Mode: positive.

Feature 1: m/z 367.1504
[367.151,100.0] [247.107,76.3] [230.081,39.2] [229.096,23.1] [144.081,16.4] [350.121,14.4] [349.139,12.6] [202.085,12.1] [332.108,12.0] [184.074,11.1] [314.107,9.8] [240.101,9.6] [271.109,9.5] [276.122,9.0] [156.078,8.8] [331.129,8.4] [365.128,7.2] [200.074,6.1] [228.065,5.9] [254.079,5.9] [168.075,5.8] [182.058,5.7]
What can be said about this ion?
C17H22N2O7, [M+H]+: Tryptophan 2-C-mannoside or an isomer (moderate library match). NC(Cc1c(C2OC(CO)C(O)C(O)C2O)[nH]c2ccccc12)C(=O)O. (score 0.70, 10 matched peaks). tR 0.6 min.
Peaks: 367.151 = C17H23N2O7+ precursor; 350.121 = C17H20NO7+ (NH3 lost); 349.139 = C17H21N2O6+ (H2O lost); 332.108 = C17H18NO6+ (H2O + NH3 lost); 331.129 = C17H19N2O5+ (2 H2O lost); 247.107 = C13H15N2O3+ (C4H8O4 lost); 230.081 = C13H12NO3+ (C4H11NO4 lost); 229.096 = C13H13N2O2+ (C4H10O5 lost); 144.081 = C10H10N+

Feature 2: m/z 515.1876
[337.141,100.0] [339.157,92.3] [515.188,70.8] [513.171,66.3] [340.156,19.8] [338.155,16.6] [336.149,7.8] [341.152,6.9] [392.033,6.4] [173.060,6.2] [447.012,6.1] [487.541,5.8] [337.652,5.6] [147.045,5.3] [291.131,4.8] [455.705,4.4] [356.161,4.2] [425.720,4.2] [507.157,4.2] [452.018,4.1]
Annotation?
Ion C25H32NaO10+, likely [M+Na]+ of C25H32O10; structure open. This ion alone may not settle the call. tR 2.8 min.
Peaks: 515.188 = C25H32NaO10+ precursor; 173.060 = C11H9O2+

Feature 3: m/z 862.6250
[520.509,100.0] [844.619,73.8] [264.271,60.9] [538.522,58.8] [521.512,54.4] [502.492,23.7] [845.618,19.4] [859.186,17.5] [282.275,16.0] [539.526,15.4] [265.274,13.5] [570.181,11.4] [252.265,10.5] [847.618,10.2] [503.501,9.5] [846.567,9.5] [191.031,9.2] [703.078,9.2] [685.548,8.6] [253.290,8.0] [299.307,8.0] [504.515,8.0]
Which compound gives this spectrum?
Ion C46H88NO13+, likely [M+H]+ of C46H87NO13; structure open. tR 6.2 min.
Peaks: 844.619 = C46H86NO12+ (H2O lost); 538.522 = C34H68NO3+; 520.509 = C34H66NO2+; 504.515 = C34H66NO+; 502.492 = C34H64NO+; 282.275 = C18H36NO+; 253.290 = C18H37+; 252.265 = C17H34N+

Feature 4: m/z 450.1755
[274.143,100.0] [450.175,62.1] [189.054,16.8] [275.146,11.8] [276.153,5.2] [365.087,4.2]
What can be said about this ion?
Ion C22H28NO9+, likely [M+H]+ of C22H27NO9; structure open. Likely class: Organooxygen compounds. tR 3.0 min.
Peaks: 450.175 = C22H28NO9+ precursor; 365.087 = C17H17O9+ (C5H11N lost); 274.143 = C16H20NO3+ (C6H8O6 lost); 189.054 = C11H9O3+
Structure candidates for C22H27NO9 [M+H]+, most likely first: O=C(O)C1OC(Oc2cc(C=CC=CC(=O)N3CCCCC3)ccc2O)C(O)C(O)C1O 17%; O=C(O)C1OC(Oc2ccc(C=CC=CC(=O)N3CCCCC3)cc2O)C(O)C(O)C1O (in silico) 6%; not listed 77%

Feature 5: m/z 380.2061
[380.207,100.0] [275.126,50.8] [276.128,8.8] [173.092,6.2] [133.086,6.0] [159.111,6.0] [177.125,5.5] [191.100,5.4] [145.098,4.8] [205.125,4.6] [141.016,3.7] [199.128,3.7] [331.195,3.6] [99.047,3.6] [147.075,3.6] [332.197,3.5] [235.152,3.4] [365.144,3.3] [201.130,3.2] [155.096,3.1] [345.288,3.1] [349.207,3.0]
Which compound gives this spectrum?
The ion is C20H30NO6+. tR 2.8 min.
Peaks: 380.207 = C20H30NO6+ precursor; 275.126 = C16H19O4+ (C4H11NO2 lost); 235.152 = C11H23O5+ (C9H7NO lost); 177.125 = C12H17O+; 133.086 = C6H13O3+

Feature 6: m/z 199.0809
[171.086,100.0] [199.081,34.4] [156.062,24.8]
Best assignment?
Ion C7H11N4O3+, likely [M+H]+ of C7H10N4O3; structure open. tR 0.4 min.
Peaks: 199.081 = C7H11N4O3+ precursor; 171.086 = C6H11N4O2+ (CO lost)

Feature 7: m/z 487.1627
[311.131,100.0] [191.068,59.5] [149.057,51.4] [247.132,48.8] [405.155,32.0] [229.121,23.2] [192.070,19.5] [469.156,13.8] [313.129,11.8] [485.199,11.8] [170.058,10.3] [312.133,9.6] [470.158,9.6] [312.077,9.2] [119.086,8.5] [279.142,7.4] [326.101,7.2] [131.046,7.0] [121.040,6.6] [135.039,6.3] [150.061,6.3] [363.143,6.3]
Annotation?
The ion is best explained as C24H20FN8O3+. tR 2.7 min.
Peaks: 469.156 = C24H18FN8O2+ (H2O lost); 311.131 = C17H16FN4O+ (C7H4N4O2 lost)

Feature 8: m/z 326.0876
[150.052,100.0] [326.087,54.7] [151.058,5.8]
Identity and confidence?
The ion is C14H16NO8+. tR 0.5 min.

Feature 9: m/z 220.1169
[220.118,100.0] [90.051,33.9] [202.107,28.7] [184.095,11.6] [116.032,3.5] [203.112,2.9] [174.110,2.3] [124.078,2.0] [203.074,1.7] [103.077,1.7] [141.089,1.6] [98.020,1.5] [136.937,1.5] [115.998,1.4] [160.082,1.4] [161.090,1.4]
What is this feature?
Level 2: pantothenic acid | C9H17NO5 | [M+H]+ | CC(C)(CO)C(O)C(=O)NCCC(=O)O. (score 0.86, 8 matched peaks). tR 0.9 min.
Peaks: 220.118 = C9H18NO5+ precursor; 202.107 = C9H16NO4+ (H2O lost); 184.095 = C9H14NO3+ (2 H2O lost); 174.110 = C8H16NO3+ (CH2O2 lost)

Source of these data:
Organism: Homo sapiens
MS platform: maXis
This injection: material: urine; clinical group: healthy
Data set: DrugMetabolism
